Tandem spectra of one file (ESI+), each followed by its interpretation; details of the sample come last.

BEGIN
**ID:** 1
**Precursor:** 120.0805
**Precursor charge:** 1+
42.0348 / 3
51.0228 / 1
65.0395 / 2
77.0388 / 39 "C6H5+ (loss of C2H5N)"
79.0535 / 1
80.0493 / 1
91.0543 / 17 "C7H7+ (loss of CH3N)"
93.0698 / 12 "C7H9+ (loss of HCN)"
102.0469 / 4
103.0542 / 100 "C8H7+ (loss of NH3)"
120.0808 / 27 "C8H10N+ precursor"
END
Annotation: Ion formula C8H10N+; adduct and structure open. Confidence 1.00.

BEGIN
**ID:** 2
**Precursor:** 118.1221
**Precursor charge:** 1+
42.0344 / 4
44.0503 / 49 "C2H6N+ (loss of C4H10O)"
45.0338 / 32 "C2H5O+ (loss of C4H11N)"
46.0657 / 7 "C2H8N+ (loss of C4H8O)"
58.0654 / 100 "C3H8N+ (loss of C3H8O)"
59.0732 / 77
70.0641 / 5 "C4H8N+ (loss of C2H8O)"
72.0811 / 46 "C4H10N+ (loss of C2H6O)"
73.0831 / 3
74.0971 / 27 "C4H12N+ (loss of C2H4O)"
90.0916 / 3
91.0540 / 43
100.1125 / 29 "C6H14N+ (loss of H2O)"
118.1221 / 18 "C6H16NO+ precursor"
END
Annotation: Formula C6H15NO, ion [M+H]+. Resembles N,N-Diethylethanolamine (OCCN(CC)CC) but not peak for peak; possibly an isomer. (Organic nitrogen compounds > Organonitrogen compounds).

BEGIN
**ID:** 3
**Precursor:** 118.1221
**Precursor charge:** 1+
43.0419 / 3
44.0502 / 78 "C2H6N+ (loss of C4H10O)"
45.0335 / 28 "C2H5O+ (loss of C4H11N)"
46.0650 / 9 "C2H8N+ (loss of C4H8O)"
55.0546 / 5
58.0652 / 100 "C3H8N+ (loss of C3H8O)"
59.0735 / 90
65.0382 / 4
72.0812 / 68 "C4H10N+ (loss of C2H6O)"
74.0968 / 9 "C4H12N+ (loss of C2H4O)"
88.0375 / 2
91.0543 / 43
91.0895 / 1
98.0938 / 5
100.1120 / 49 "C6H14N+ (loss of H2O)"
116.0488 / 5
118.1204 / 5
END
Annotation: Level 3: C6H15NO | [M+H]+ | N,N-Diethylethanolamine or isomer | CCN(CC)CCO.

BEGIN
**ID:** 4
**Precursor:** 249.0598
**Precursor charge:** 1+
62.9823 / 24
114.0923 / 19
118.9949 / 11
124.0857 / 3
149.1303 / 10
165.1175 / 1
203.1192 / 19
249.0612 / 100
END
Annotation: No annotation.

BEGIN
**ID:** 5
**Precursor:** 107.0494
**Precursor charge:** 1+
41.0382 / 3
42.0330 / 3
51.0225 / 7 "C4H3+ (loss of C3H4O)"
77.0384 / 100 "C6H5+ (loss of CH2O)"
79.0542 / 75 "C6H7+ (loss of CO)"
80.0524 / 11
91.0526 / 11
END
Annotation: Ion formula C7H7O+; adduct and structure open. Confidence 1.00.

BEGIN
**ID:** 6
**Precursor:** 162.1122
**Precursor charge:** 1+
41.0392 / 3
43.0185 / 61 "C2H3O+"
44.0503 / 1
45.0579 / 2
57.0340 / 13 "C3H5O+"
58.0653 / 3
59.0732 / 4
60.0815 / 95 "C3H10N+"
61.0287 / 1
85.0287 / 67 "C4H5O2+ (loss of C3H11NO)"
102.0914 / 46 "C5H12NO+ (loss of C2H4O2)"
103.0393 / 100 "C4H7O3+ (loss of C3H9N)"
162.1120 / 54 "C7H16NO3+ precursor"
END
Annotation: Ion formula C7H16NO3+; adduct and structure open. Likely class: Organonitrogen compounds. Confidence 1.00.

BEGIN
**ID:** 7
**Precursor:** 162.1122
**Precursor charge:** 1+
41.0392 / 5 "C3H5+"
43.0185 / 59 "C2H3O+"
44.0502 / 1
45.0577 / 1
57.0339 / 13 "C3H5O+"
58.0653 / 3
59.0734 / 5
60.0814 / 96 "C3H10N+"
61.0291 / 1
85.0286 / 71 "C4H5O2+ (loss of C3H11NO)"
102.0914 / 45 "C5H12NO+ (loss of C2H4O2)"
103.0393 / 100 "C4H7O3+ (loss of C3H9N)"
162.1120 / 52 "C7H16NO3+ precursor"
END
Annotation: Ion formula C7H16NO3+; adduct and structure open. Likely class: Organonitrogen compounds. Confidence 1.00.

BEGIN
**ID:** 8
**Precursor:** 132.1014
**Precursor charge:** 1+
41.0393 / 6 "C3H5+ (loss of C3H9NO2)"
43.0545 / 48 "C3H7+ (loss of C3H7NO2)"
44.0500 / 56 "C2H6N+ (loss of C4H8O2)"
62.9290 / 2
69.0697 / 26 "C5H9+ (loss of CH5NO2)"
73.0666 / 3
77.0375 / 2
78.0411 / 3
79.0555 / 1
86.0963 / 100 "C5H12N+ (loss of CH2O2)"
86.8648 / 2
90.0459 / 3
92.0567 / 2
103.9548 / 2
105.0707 / 9
115.0539 / 6
117.0577 / 39
130.0625 / 4
END
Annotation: C6H13NO2, [M+H]+: Leucine or an isomer (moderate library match). CC(C)CC(N)C(=O)O. Class: Organic acids and derivatives > Carboxylic acids and derivatives.

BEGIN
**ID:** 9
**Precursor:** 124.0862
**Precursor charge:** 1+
42.0342 / 90 "C2H4N+ (loss of C4H6N2)"
43.0295 / 7
69.0453 / 8 "C3H5N2+ (loss of C3H5N)"
79.0544 / 6
83.0613 / 42 "C4H7N2+ (loss of C2H3N)"
83.0981 / 1
84.0663 / 6
107.0583 / 10
109.0599 / 3
124.0865 / 100 "C6H10N3+ precursor"
END
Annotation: Ion formula C6H10N3+; adduct and structure open. Confidence 1.00.

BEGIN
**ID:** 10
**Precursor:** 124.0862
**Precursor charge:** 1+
42.0342 / 100 "C2H4N+ (loss of C4H6N2)"
51.0196 / 1
67.0279 / 12 "C3H3N2+ (loss of C3H7N)"
70.0632 / 7
81.0512 / 3
83.0606 / 35 "C4H7N2+ (loss of C2H3N)"
83.0882 / 1
84.0424 / 2
106.0631 / 2
106.1340 / 4
107.0605 / 15 "C6H7N2+ (loss of NH3)"
124.0857 / 89 "C6H10N3+ precursor"
END
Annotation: Ion formula C6H10N3+; adduct and structure open. Confidence 1.00.

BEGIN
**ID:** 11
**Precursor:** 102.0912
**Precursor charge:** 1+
43.0172 / 2
43.0430 / 1
58.0653 / 100 "C3H8N+ dimethyliminium"
59.0736 / 57
77.0371 / 1
102.0911 / 26 "C5H12NO+ precursor"
END
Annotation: Glycine betaine aldehyde, C[N+](C)(C)CC=O; C5H12NO, [M]+. No standard was run. Confidence 0.94.
Candidates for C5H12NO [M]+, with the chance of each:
Glycine betaine aldehyde, C[N+](C)(C)CC=O 0.94
something else 0.06

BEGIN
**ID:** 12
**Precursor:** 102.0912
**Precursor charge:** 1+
43.0178 / 2
43.0426 / 2
56.0506 / 1
58.0657 / 100 "C3H8N+ (loss of C2H4O)"
59.0734 / 84
76.0310 / 3
102.0913 / 12 "C5H12NO+ precursor"
END
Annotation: Ion formula C5H12NO+; adduct and structure open. Confidence 0.97.

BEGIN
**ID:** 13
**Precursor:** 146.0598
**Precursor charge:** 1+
60.0816 / 2
72.0813 / 3
82.0653 / 13
91.0541 / 58 "C7H7+ (loss of C2HNO)"
100.0755 / 15
103.0370 / 1
117.0569 / 11
118.0653 / 100 "C8H8N+ (loss of CO)"
131.0698 / 3
146.0585 / 10 "C9H8NO+ precursor"
END
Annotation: Ion formula C9H8NO+; adduct and structure open. May be an in-source fragment. Confidence 1.00.

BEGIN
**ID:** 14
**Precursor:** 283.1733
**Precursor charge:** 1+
45.0344 / 100 "C2H5O+"
89.0600 / 55 "C4H9O2+ (piece *CCOCCO)"
89.0986 / 2
133.0869 / 2
136.1089 / 1
167.9692 / 3
177.0866 / 13
239.0628 / 8
END
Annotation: Hexaethylene glycol, OCCOCCOCCOCCOCCOCCO; C12H26O7, [M+H]+. No standard was run. Likely class: Organooxygen compounds. Confidence 0.96.
Candidates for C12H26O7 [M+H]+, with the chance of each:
Hexaethylene glycol, OCCOCCOCCOCCOCCOCCO 0.96
something else 0.04

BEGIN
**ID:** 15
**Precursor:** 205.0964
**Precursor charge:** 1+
46.0296 / 8
46.0495 / 1
72.0807 / 8
115.0495 / 6 "C4H7N2O2+ (loss of C7H6)"
118.0639 / 18 "C8H8N+ (piece *c1c[nH]c2ccccc12)"
127.0513 / 2
132.0406 / 4
132.0781 / 2
144.0799 / 14 "C10H10N+ (loss of CH3NO2)"
146.0595 / 100 "C9H8NO+ (loss of C2H5NO)"
149.0213 / 5
159.0937 / 3
162.1047 / 3
170.0572 / 10
188.0695 / 22 "C11H10NO2+ (loss of NH3)"
END
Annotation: [M+H]+ of Tryptophan (C11H12N2O2); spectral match. NC(Cc1c[nH]c2ccccc12)C(=O)O.

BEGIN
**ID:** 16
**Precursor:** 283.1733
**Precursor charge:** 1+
45.0344 / 100 "C2H5O+"
52.8996 / 1
55.0549 / 7 "C4H7+"
73.0397 / 6
89.0601 / 56 "C4H9O2+ (piece *CCOCCO)"
95.0853 / 3
101.0600 / 1
123.1165 / 2
133.0841 / 11
151.0746 / 4
177.0900 / 8
193.1565 / 4
194.1521 / 7
209.0703 / 1
END
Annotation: Hexaethylene glycol, OCCOCCOCCOCCOCCOCCO; C12H26O7, [M+H]+. No standard was run. Likely class: Organooxygen compounds. Confidence 0.95.
Candidates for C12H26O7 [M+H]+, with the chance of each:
Hexaethylene glycol, OCCOCCOCCOCCOCCOCCO 0.95
something else 0.05

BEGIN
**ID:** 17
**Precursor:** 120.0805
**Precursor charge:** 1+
42.0340 / 8 "C2H4N+ (loss of C6H6)"
51.0237 / 2
65.0374 / 1
77.0388 / 52 "C6H5+ (loss of C2H5N)"
78.0425 / 2
79.0162 / 1
80.0501 / 2
91.0545 / 20 "C7H7+ (loss of CH3N)"
92.0456 / 3
92.0563 / 2
93.0700 / 13 "C7H9+ (loss of HCN)"
94.0386 / 2
102.0470 / 2
103.0540 / 100 "C8H7+ (loss of NH3)"
104.0511 / 2
118.0644 / 4
120.0808 / 36 "C8H10N+ precursor"
END
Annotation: Ion formula C8H10N+; adduct and structure open. Confidence 1.00.

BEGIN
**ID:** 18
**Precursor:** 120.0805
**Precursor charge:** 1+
42.0341 / 6 "C2H4N+ (loss of C6H6)"
51.0233 / 1
67.0293 / 2
77.0385 / 31 "C6H5+ (loss of C2H5N)"
79.0535 / 2
80.0479 / 1
91.0542 / 17 "C7H7+ (loss of CH3N)"
93.0700 / 15 "C7H9+ (loss of HCN)"
94.0415 / 2
94.0666 / 1
102.0446 / 2
103.0542 / 100 "C8H7+ (loss of NH3)"
120.0811 / 29 "C8H10N+ precursor"
END
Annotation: Ion formula C8H10N+; adduct and structure open. Confidence 1.00.

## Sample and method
Sample origin: Homo sapiens
MS platform: 6545 Q-TOF LC/MS
Study: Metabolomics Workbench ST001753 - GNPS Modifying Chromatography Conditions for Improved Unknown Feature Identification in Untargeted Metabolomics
